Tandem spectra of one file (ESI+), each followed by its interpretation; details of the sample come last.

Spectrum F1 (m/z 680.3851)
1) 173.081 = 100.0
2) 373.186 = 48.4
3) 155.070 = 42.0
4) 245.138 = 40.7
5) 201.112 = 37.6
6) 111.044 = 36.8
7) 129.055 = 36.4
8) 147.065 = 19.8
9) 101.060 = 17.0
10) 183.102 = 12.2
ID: Ion C32H58NO14+, likely [M+NH4]+ of C32H54O14; structure open. (p = 0.96). tR 9.2 min.
Peak assignments: 101.060 C5H9O2+ | 111.044 C6H7O2+ | 155.070 C8H11O3+ | 173.081 C8H13O4+ | 183.102 C10H15O3+ | 201.112 C10H17O4+ | 245.138 C12H21O5+ | 373.186 C18H29O8+

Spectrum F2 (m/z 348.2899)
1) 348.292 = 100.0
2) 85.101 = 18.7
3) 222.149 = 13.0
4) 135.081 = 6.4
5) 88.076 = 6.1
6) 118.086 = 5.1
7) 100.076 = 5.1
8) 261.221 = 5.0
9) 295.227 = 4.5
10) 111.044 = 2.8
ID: Composition C22H38NO2+; not identified further. Likely class: Benzene and substituted derivatives. (p = 1.00). tR 9.3 min.
Peak assignments: 85.101 C6H13+ | 88.076 C4H10NO+ | 100.076 C5H10NO+ | 111.044 C6H7O2+ | 118.086 C5H12NO2+ | 135.081 C9H11O+ | 222.149 C13H20NO2+ (C9H18 lost) | 261.221 C18H29O+ (C4H9NO lost) | 348.292 precursor

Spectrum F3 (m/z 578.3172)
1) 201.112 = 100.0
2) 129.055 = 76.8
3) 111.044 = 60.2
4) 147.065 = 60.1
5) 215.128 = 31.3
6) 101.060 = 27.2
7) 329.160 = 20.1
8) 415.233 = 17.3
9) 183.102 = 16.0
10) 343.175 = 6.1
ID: Ion C27H48NO12+, likely [M+NH4]+ of C27H44O12; structure open. (p = 0.98). tR 9.3 min.
Peak assignments: 101.060 C5H9O2+ | 111.044 C6H7O2+ | 183.102 C10H15O3+ | 201.112 C10H17O4+ | 215.128 C11H19O4+ | 329.160 C16H25O7+ | 343.175 C17H27O7+ | 415.233 C21H35O8+ (C6H13NO4 lost)

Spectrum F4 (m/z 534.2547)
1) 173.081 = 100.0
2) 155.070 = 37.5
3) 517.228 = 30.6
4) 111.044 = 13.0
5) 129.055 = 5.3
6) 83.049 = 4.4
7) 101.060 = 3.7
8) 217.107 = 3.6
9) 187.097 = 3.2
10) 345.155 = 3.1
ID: Ion C24H40NO12+, likely [M+NH4]+ of C24H36O12; structure open. (p = 0.93). tR 9.3 min.
Ranked candidates for C24H36O12 [M+NH4]+: O=C1CCCCC(=O)OCCOC(=O)CCCCC(=O)OCCOC(=O)CCCCC(=O)OCCO1 (in silico): 22% | other: 78%
Peak assignments: 83.049 C5H7O+ | 111.044 C6H7O2+ | 155.070 C8H11O3+ | 173.081 C8H13O4+ | 517.228 C24H37O12+ (NH3 lost)

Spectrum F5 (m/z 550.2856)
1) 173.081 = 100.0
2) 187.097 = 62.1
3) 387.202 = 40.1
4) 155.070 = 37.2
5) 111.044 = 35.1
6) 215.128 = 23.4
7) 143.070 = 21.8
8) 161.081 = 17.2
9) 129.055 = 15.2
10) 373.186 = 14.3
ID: Ion C25H44NO12+, likely [M+NH4]+ of C25H40O12; structure open. Likely class: Carboxylic acids and derivatives. (p = 0.95). tR 9.3 min.
Peak assignments: 111.044 C6H7O2+ | 143.070 C7H11O3+ | 155.070 C8H11O3+ | 161.081 C7H13O4+ | 173.081 C8H13O4+ | 187.097 C9H15O4+ | 215.128 C11H19O4+ | 373.186 C18H29O8+ (C7H15NO4 lost) | 387.202 C19H31O8+ (C6H13NO4 lost)

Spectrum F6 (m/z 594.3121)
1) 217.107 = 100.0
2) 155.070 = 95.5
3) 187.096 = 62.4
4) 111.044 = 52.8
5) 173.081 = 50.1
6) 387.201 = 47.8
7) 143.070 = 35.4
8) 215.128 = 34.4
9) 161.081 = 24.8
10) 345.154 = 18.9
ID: Ion C27H48NO13+, likely [M+NH4]+ of C27H44O13; structure open. (p = 0.92). tR 9.4 min.
Peak assignments: 111.044 C6H7O2+ | 143.070 C7H11O3+ | 155.070 C8H11O3+ | 161.081 C7H13O4+ | 173.081 C8H13O4+ | 187.096 C9H15O4+ | 215.128 C11H19O4+ | 217.107 C10H17O5+ | 345.154 C16H25O8+ | 387.201 C19H31O8+

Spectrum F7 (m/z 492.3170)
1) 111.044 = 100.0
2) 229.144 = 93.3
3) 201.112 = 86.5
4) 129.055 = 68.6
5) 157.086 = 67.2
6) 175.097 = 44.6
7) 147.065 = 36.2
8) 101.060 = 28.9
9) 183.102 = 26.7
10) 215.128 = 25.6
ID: Ion C24H46NO9+, likely [M+NH4]+ of C24H42O9; structure open. (p = 0.95). tR 9.4 min.
Peak assignments: 101.060 C5H9O2+ | 111.044 C6H7O2+ | 157.086 C8H13O3+ | 175.097 C8H15O4+ | 183.102 C10H15O3+ | 201.112 C10H17O4+ | 215.128 C11H19O4+ | 229.144 C12H21O4+

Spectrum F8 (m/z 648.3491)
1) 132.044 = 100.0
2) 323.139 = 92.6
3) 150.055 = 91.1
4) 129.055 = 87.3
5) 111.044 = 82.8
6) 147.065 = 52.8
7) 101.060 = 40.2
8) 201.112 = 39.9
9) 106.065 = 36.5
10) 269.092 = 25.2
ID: Ion C33H50N3O10+, likely [M+NH4]+ of C33H46N2O10; structure open. (p = 0.95). tR 9.4 min.
Peak assignments: 101.060 C5H9O2+ | 106.065 C7H8N+ | 111.044 C6H7O2+ | 132.044 C8H6NO+ | 150.055 C8H8NO2+ | 201.112 C10H17O4+ | 269.092 C15H13N2O3+ | 323.139 C19H19N2O3+

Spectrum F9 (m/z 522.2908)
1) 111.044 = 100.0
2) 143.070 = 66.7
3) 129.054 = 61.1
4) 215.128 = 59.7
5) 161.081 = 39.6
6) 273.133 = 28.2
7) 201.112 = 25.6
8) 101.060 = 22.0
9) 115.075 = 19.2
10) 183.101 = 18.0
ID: Ion C24H44NO11+, likely [M+NH4]+ of C24H40O11; structure open. (p = 0.99). tR 9.4 min.
Peak assignments: 101.060 C5H9O2+ | 111.044 C6H7O2+ | 115.075 C6H11O2+ | 143.070 C7H11O3+ | 161.081 C7H13O4+ | 183.101 C10H15O3+ | 201.112 C10H17O4+ | 215.128 C11H19O4+ | 273.133 C13H21O6+

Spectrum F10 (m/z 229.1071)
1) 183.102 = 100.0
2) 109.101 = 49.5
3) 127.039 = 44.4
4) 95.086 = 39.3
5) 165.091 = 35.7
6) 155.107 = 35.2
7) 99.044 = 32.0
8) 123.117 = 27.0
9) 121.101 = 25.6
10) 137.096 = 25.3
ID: Composition C11H17O5+; not identified further. (p = 0.99). tR 9.5 min.
Peak assignments: 95.086 C7H11+ (C4H6O5 lost) | 99.044 C5H7O2+ (C6H10O3 lost) | 109.101 C8H13+ (C3H4O5 lost) | 121.101 C9H13+ (C2H4O5 lost) | 123.117 C9H15+ (C2H2O5 lost) | 127.039 C6H7O3+ (C5H10O2 lost) | 137.096 C9H13O+ (C2H4O4 lost) | 155.107 C9H15O2+ (C2H2O3 lost) | 165.091 C10H13O2+ (CH2O2 + H2O lost) | 183.102 C10H15O3+ (CH2O2 lost)

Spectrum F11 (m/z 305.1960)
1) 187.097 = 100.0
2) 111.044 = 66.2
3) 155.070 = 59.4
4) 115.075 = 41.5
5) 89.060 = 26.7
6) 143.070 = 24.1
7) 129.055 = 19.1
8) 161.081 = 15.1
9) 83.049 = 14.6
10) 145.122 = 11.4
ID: Ion C15H29O6+, likely [M+H]+ of C15H28O6; structure open. (p = 1.00). tR 9.5 min.
Peak assignments: 83.049 C5H7O+ | 89.060 C4H9O2+ | 111.044 C6H7O2+ (C9H22O4 lost) | 115.075 C6H11O2+ (C9H18O4 lost) | 143.070 C7H11O3+ (C8H18O3 lost) | 145.122 C8H17O2+ (C7H12O4 lost) | 155.070 C8H11O3+ (C7H18O3 lost) | 161.081 C7H13O4+ (C8H16O2 lost) | 187.097 C9H15O4+ (C6H14O2 lost)

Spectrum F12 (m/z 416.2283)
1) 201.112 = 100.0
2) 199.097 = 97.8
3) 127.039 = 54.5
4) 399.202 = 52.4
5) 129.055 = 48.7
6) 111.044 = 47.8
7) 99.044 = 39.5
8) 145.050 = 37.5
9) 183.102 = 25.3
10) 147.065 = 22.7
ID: Ion C20H34NO8+, likely [M+NH4]+ of C20H30O8; structure open. (p = 1.00). tR 9.5 min.
Peak assignments: 99.044 C5H7O2+ | 111.044 C6H7O2+ | 127.039 C6H7O3+ | 145.050 C6H9O4+ | 183.102 C10H15O3+ | 199.097 C10H15O4+ | 201.112 C10H17O4+ | 399.202 C20H31O8+ (NH3 lost)

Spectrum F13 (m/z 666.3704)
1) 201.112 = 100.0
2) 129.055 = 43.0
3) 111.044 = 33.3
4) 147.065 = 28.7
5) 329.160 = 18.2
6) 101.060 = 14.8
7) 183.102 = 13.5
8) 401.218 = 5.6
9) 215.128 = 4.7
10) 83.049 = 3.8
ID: Ion C31H56NO14+, likely [M+NH4]+ of C31H52O14; structure open. (p = 0.96). tR 9.5 min.
Peak assignments: 101.060 C5H9O2+ | 111.044 C6H7O2+ | 183.102 C10H15O3+ | 201.112 C10H17O4+ | 215.128 C11H19O4+ | 329.160 C16H25O7+ | 401.218 C20H33O8+

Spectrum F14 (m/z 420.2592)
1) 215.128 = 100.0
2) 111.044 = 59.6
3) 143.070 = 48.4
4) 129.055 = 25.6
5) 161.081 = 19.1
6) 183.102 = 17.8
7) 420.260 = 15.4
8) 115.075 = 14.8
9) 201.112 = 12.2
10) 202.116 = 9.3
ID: Ion C20H38NO8+, likely [M+NH4]+ of C20H34O8; structure open. (p = 0.93). tR 9.5 min.
Peak assignments: 111.044 C6H7O2+ | 115.075 C6H11O2+ | 143.070 C7H11O3+ | 161.081 C7H13O4+ | 183.102 C10H15O3+ | 201.112 C10H17O4+ | 215.128 C11H19O4+ | 420.260 precursor

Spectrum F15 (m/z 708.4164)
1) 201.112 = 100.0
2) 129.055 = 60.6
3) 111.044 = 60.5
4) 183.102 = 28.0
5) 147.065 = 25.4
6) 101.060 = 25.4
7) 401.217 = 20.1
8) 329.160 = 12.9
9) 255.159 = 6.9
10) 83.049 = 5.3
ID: Ion C34H62NO14+, likely [M+NH4]+ of C34H58O14; structure open. (p = 0.91). tR 9.6 min.
Ranked candidates for C34H58O14 [M+NH4]+: O=C(CCCCC(=O)OCCCCOC(=O)CCCCC(=O)OCCCCOC(=O)CCCCC(=O)OCCCCO)OCCCCO (in silico): 14% | other: 86%
Peak assignments: 83.049 C5H7O+ | 101.060 C5H9O2+ | 111.044 C6H7O2+ | 183.102 C10H15O3+ | 201.112 C10H17O4+ | 255.159 C14H23O4+ | 329.160 C16H25O7+ | 401.217 C20H33O8+

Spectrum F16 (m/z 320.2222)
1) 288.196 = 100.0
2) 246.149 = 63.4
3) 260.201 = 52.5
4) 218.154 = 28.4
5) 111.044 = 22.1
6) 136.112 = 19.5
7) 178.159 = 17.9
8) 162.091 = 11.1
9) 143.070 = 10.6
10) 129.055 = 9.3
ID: Ion C19H30NO3+, likely [M+H]+ of C19H29NO3; structure open. (p = 0.92). tR 9.7 min.
Peak assignments: 111.044 C6H7O2+ | 136.112 C9H14N+ (C10H16O3 lost) | 143.070 C7H11O3+ (C12H19N lost) | 162.091 C10H12NO+ (C9H18O2 lost) | 178.159 C12H20N+ (C7H10O3 lost) | 218.154 C14H20NO+ (C5H10O2 lost) | 246.149 C15H20NO2+ (C4H10O lost) | 260.201 C17H26NO+ (C2H4O2 lost) | 288.196 C18H26NO2+ (CH4O lost)

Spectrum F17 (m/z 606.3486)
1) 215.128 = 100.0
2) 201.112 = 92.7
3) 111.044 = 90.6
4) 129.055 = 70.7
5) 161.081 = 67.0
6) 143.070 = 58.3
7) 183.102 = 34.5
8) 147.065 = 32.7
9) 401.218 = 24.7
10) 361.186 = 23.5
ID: Ion C29H52NO12+, likely [M+NH4]+ of C29H48O12; structure open. (p = 0.97). tR 9.7 min.
Peak assignments: 111.044 C6H7O2+ | 143.070 C7H11O3+ | 161.081 C7H13O4+ | 183.102 C10H15O3+ | 201.112 C10H17O4+ | 215.128 C11H19O4+ | 361.186 C17H29O8+ | 401.218 C20H33O8+

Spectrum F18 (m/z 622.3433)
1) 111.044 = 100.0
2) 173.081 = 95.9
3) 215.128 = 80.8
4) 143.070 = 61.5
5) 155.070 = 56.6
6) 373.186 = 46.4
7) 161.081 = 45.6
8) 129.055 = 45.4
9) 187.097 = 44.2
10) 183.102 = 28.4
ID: Ion C29H52NO13+, likely [M+NH4]+ of C29H48O13; structure open. (p = 0.99). tR 9.8 min.
Peak assignments: 111.044 C6H7O2+ | 143.070 C7H11O3+ | 155.070 C8H11O3+ | 161.081 C7H13O4+ | 173.081 C8H13O4+ | 183.102 C10H15O3+ | 187.097 C9H15O4+ | 215.128 C11H19O4+ | 373.186 C18H29O8+

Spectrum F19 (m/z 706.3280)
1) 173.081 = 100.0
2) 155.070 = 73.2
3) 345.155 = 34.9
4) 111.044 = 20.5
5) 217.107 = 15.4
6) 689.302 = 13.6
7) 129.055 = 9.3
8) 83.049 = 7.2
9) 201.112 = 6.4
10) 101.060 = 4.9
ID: Ion C32H52NO16+, likely [M+NH4]+ of C32H48O16; structure open. (p = 0.96). tR 9.8 min.
Ranked candidates for C32H48O16 [M+NH4]+: O=C1CCCCC(=O)OCCOC(=O)CCCCC(=O)OCCOC(=O)CCCCC(=O)OCCOC(=O)CCCCC(=O)OCCO1 (in silico): 16% | CC1CC(=O)OC(C)CC(=O)OC(C)CC(=O)OC(C)CC(=O)OC(C)CC(=O)OC(C)CC(=O)OC(C)CC(=O)OC(C)CC(=O)O1: 3% | other: 81%
Peak assignments: 83.049 C5H7O+ | 101.060 C5H9O2+ | 111.044 C6H7O2+ | 155.070 C8H11O3+ | 173.081 C8H13O4+ | 201.112 C10H17O4+ | 217.107 C10H17O5+ | 345.155 C16H25O8+ | 689.302 C32H49O16+ (NH3 lost)

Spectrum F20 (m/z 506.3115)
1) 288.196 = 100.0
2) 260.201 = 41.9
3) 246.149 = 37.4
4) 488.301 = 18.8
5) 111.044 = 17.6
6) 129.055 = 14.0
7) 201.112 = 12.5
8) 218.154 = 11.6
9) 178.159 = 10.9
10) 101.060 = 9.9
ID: Ion C28H44NO7+, likely [M+H]+ of C28H43NO7; structure open. (p = 0.99). tR 9.8 min.
Peak assignments: 101.060 C5H9O2+ | 111.044 C6H7O2+ | 178.159 C12H20N+ | 201.112 C10H17O4+ | 218.154 C14H20NO+ | 246.149 C15H20NO2+ | 260.201 C17H26NO+ | 288.196 C18H26NO2+ | 488.301 C28H42NO6+ (H2O lost)

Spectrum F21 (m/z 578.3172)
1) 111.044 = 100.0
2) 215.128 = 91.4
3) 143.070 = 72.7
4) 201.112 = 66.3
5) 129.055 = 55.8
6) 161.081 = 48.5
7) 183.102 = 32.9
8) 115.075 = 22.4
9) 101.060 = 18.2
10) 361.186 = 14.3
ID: Ion C27H48NO12+, likely [M+NH4]+ of C27H44O12; structure open. (p = 0.97). tR 9.8 min.
Ranked candidates for C27H44O12 [M+NH4]+: COC(=O)CCCCC(=O)OCCCCOC(=O)CCCCC(=O)OCCCCOC(=O)CCCCC(=O)O (in silico): 15% | other: 85%
Peak assignments: 101.060 C5H9O2+ | 111.044 C6H7O2+ | 115.075 C6H11O2+ | 143.070 C7H11O3+ | 161.081 C7H13O4+ | 183.102 C10H15O3+ | 201.112 C10H17O4+ | 215.128 C11H19O4+ | 361.186 C17H29O8+

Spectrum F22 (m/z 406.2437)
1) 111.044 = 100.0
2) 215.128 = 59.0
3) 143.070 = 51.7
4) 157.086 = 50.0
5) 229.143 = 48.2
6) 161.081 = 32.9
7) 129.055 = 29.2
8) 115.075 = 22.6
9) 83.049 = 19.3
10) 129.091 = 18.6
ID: Ion C19H36NO8+, likely [M+NH4]+ of C19H32O8; structure open. (p = 1.00). tR 9.9 min.
Peak assignments: 83.049 C5H7O+ | 111.044 C6H7O2+ | 115.075 C6H11O2+ | 129.091 C7H13O2+ | 143.070 C7H11O3+ | 157.086 C8H13O3+ | 161.081 C7H13O4+ | 215.128 C11H19O4+ (C8H17NO4 lost) | 229.143 C12H21O4+ (C7H15NO4 lost)

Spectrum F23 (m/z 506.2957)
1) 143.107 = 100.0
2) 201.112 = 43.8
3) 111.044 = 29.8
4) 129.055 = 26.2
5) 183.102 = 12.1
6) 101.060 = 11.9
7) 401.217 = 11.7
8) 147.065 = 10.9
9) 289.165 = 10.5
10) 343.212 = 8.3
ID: Ion C24H44NO10+, likely [M+NH4]+ of C24H40O10; structure open. (p = 0.98). tR 9.9 min.
Peak assignments: 101.060 C5H9O2+ | 111.044 C6H7O2+ | 143.107 C8H15O2+ | 183.102 C10H15O3+ | 201.112 C10H17O4+ | 289.165 C14H25O6+ | 343.212 C18H31O6+ (C6H13NO4 lost) | 401.217 C20H33O8+ (C4H11NO2 lost)

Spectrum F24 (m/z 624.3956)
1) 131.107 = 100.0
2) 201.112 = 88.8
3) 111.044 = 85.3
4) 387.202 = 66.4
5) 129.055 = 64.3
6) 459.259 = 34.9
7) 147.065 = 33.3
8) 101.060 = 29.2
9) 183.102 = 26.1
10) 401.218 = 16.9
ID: Ion C30H58NO12+, likely [M+NH4]+ of C30H54O12; structure open. (p = 0.96). tR 9.9 min.
Peak assignments: 101.060 C5H9O2+ | 111.044 C6H7O2+ | 131.107 C7H15O2+ | 183.102 C10H15O3+ | 201.112 C10H17O4+

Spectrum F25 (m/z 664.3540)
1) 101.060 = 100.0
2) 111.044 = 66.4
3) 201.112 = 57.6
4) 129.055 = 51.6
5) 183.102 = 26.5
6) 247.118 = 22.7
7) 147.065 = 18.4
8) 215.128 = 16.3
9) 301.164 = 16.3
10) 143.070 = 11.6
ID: Ion C31H54NO14+, likely [M+NH4]+ of C31H50O14; structure open. (p = 0.98). tR 9.9 min.
Peak assignments: 101.060 C5H9O2+ | 111.044 C6H7O2+ | 143.070 C7H11O3+ | 183.102 C10H15O3+ | 201.112 C10H17O4+ | 215.128 C11H19O4+ | 247.118 C11H19O6+ | 301.164 C15H25O6+

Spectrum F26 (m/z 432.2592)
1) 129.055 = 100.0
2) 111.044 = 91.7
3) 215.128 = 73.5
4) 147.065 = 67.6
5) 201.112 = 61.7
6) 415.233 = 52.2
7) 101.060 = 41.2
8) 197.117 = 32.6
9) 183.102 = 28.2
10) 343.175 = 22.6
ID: Ion C21H38NO8+, likely [M+NH4]+ of C21H34O8; structure open. (p = 0.98). tR 9.9 min.
Peak assignments: 101.060 C5H9O2+ | 111.044 C6H7O2+ | 183.102 C10H15O3+ | 197.117 C11H17O3+ | 201.112 C10H17O4+ | 215.128 C11H19O4+ | 343.175 C17H27O7+ (C4H11NO lost) | 415.233 C21H35O8+ (NH3 lost)

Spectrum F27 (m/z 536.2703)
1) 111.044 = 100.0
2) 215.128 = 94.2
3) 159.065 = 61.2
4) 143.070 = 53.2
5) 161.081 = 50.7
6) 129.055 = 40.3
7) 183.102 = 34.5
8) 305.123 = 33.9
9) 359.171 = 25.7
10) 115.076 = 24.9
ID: Ion C24H42NO12+, likely [M+NH4]+ of C24H38O12; structure open. (p = 0.98). tR 9.9 min.
Peak assignments: 111.044 C6H7O2+ | 115.076 C6H11O2+ | 143.070 C7H11O3+ | 159.065 C7H11O4+ | 161.081 C7H13O4+ | 183.102 C10H15O3+ | 215.128 C11H19O4+ | 305.123 C13H21O8+ | 359.171 C17H27O8+ (C7H15NO4 lost)

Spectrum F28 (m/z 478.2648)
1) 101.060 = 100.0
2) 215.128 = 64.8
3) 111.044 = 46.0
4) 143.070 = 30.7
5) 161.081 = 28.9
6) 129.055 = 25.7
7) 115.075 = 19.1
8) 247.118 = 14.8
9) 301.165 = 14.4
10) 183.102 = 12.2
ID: Ion C22H40NO10+, likely [M+NH4]+ of C22H36O10; structure open. (p = 0.99). tR 9.9 min.
Peak assignments: 101.060 C5H9O2+ | 111.044 C6H7O2+ | 115.075 C6H11O2+ | 143.070 C7H11O3+ | 161.081 C7H13O4+ | 183.102 C10H15O3+ | 215.128 C11H19O4+ | 247.118 C11H19O6+ | 301.165 C15H25O6+ (C7H15NO4 lost)

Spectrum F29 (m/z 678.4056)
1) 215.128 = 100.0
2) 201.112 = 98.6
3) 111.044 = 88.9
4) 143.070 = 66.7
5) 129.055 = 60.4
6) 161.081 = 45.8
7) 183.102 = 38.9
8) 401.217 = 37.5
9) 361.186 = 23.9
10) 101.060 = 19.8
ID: Ion C33H60NO13+, likely [M+NH4]+ of C33H56O13; structure open. (p = 0.90). tR 9.9 min.
Peak assignments: 101.060 C5H9O2+ | 111.044 C6H7O2+ | 143.070 C7H11O3+ | 161.081 C7H13O4+ | 183.102 C10H15O3+ | 201.112 C10H17O4+ | 215.128 C11H19O4+ | 361.186 C17H29O8+ | 401.217 C20H33O8+

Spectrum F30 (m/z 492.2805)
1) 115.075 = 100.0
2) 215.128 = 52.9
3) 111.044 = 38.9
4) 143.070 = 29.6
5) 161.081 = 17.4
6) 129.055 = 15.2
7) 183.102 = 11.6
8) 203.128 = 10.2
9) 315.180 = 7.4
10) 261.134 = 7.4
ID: Ion C23H42NO10+, likely [M+NH4]+ of C23H38O10; structure open. (p = 0.99). tR 10.0 min.
Peak assignments: 111.044 C6H7O2+ | 115.075 C6H11O2+ | 143.070 C7H11O3+ | 161.081 C7H13O4+ | 183.102 C10H15O3+ | 203.128 C10H19O4+ | 215.128 C11H19O4+ | 261.134 C12H21O6+ | 315.180 C16H27O6+ (C7H15NO4 lost)

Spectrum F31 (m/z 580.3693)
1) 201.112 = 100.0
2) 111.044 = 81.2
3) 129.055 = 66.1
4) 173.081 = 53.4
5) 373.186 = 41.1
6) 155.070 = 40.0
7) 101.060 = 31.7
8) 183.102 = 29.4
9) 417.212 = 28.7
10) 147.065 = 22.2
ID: Ion C28H54NO11+, likely [M+NH4]+ of C28H50O11; structure open. (p = 0.99). tR 10.0 min.
Peak assignments: 101.060 C5H9O2+ | 111.044 C6H7O2+ | 155.070 C8H11O3+ | 173.081 C8H13O4+ | 183.102 C10H15O3+ | 201.112 C10H17O4+

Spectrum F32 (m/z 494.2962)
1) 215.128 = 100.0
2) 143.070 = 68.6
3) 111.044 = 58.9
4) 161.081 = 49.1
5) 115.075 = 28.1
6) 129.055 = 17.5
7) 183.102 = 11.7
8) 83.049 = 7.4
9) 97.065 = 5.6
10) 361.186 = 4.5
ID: Ion C23H44NO10+, likely [M+NH4]+ of C23H40O10; structure open. (p = 0.99). tR 10.0 min.
Peak assignments: 83.049 C5H7O+ | 97.065 C6H9O+ | 111.044 C6H7O2+ | 115.075 C6H11O2+ | 143.070 C7H11O3+ | 161.081 C7H13O4+ | 183.102 C10H15O3+ | 215.128 C11H19O4+ | 361.186 C17H29O8+ (C6H15NO2 lost)

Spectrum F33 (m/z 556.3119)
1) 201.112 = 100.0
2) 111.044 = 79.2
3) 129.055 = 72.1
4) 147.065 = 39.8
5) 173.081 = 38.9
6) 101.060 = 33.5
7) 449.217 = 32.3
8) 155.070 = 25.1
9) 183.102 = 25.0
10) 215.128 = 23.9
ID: Ion C28H46NO10+, likely [M+NH4]+ of C28H42O10; structure open. (p = 0.96). tR 10.0 min.
Peak assignments: 101.060 C5H9O2+ | 111.044 C6H7O2+ | 155.070 C8H11O3+ | 173.081 C8H13O4+ | 183.102 C10H15O3+ | 201.112 C10H17O4+ | 215.128 C11H19O4+

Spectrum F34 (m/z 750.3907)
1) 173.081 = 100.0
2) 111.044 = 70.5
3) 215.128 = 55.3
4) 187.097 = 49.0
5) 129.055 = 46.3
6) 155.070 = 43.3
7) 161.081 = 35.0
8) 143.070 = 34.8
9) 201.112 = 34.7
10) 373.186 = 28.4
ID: Ion C35H60NO16+, likely [M+NH4]+ of C35H56O16; structure open. (p = 0.98). tR 10.0 min.
Peak assignments: 111.044 C6H7O2+ | 143.070 C7H11O3+ | 155.070 C8H11O3+ | 161.081 C7H13O4+ | 173.081 C8H13O4+ | 187.097 C9H15O4+ | 201.112 C10H17O4+ | 215.128 C11H19O4+ | 373.186 C18H29O8+

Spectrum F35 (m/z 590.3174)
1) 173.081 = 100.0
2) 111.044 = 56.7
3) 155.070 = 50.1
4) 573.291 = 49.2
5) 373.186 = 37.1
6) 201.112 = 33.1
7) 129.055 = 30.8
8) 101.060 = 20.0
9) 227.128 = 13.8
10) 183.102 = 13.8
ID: Ion C28H48NO12+, likely [M+NH4]+ of C28H44O12; structure open. (p = 0.98). tR 10.0 min.
Peak assignments: 101.060 C5H9O2+ | 111.044 C6H7O2+ | 155.070 C8H11O3+ | 173.081 C8H13O4+ | 183.102 C10H15O3+ | 201.112 C10H17O4+ | 227.128 C12H19O4+ | 373.186 C18H29O8+ | 573.291 C28H45O12+ (NH3 lost)

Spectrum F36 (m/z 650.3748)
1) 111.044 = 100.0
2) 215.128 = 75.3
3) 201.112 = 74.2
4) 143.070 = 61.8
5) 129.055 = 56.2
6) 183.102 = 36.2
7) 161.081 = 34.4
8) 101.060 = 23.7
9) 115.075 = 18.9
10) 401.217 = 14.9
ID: Ion C31H56NO13+, likely [M+NH4]+ of C31H52O13; structure open. (p = 0.91). tR 10.1 min.
Peak assignments: 101.060 C5H9O2+ | 111.044 C6H7O2+ | 115.075 C6H11O2+ | 143.070 C7H11O3+ | 161.081 C7H13O4+ | 183.102 C10H15O3+ | 201.112 C10H17O4+ | 215.128 C11H19O4+ | 401.217 C20H33O8+

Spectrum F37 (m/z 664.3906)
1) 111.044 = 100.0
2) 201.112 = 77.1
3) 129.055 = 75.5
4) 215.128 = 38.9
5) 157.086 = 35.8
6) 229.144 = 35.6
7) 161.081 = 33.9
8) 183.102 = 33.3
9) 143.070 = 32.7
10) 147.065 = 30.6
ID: Ion C32H58NO13+, likely [M+NH4]+ of C32H54O13; structure open. (p = 0.99). tR 10.1 min.
Peak assignments: 111.044 C6H7O2+ | 143.070 C7H11O3+ | 157.086 C8H13O3+ | 161.081 C7H13O4+ | 183.102 C10H15O3+ | 201.112 C10H17O4+ | 215.128 C11H19O4+ | 229.144 C12H21O4+

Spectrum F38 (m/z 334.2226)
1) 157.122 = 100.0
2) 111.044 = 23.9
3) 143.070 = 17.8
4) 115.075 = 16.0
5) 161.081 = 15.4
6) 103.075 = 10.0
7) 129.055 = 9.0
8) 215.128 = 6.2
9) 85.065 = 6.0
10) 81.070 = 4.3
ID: Ion C16H32NO6+, likely [M+NH4]+ of C16H28O6; structure open. (p = 0.92). tR 10.1 min.
Peak assignments: 81.070 C6H9+ | 85.065 C5H9O+ | 103.075 C5H11O2+ | 111.044 C6H7O2+ | 115.075 C6H11O2+ | 143.070 C7H11O3+ (C9H21NO3 lost) | 157.122 C9H17O2+ (C7H15NO4 lost) | 161.081 C7H13O4+ (C9H19NO2 lost) | 215.128 C11H19O4+ (C5H13NO2 lost)

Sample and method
Source given for the study: environmental samples
Acquired on: Q Exactive
Study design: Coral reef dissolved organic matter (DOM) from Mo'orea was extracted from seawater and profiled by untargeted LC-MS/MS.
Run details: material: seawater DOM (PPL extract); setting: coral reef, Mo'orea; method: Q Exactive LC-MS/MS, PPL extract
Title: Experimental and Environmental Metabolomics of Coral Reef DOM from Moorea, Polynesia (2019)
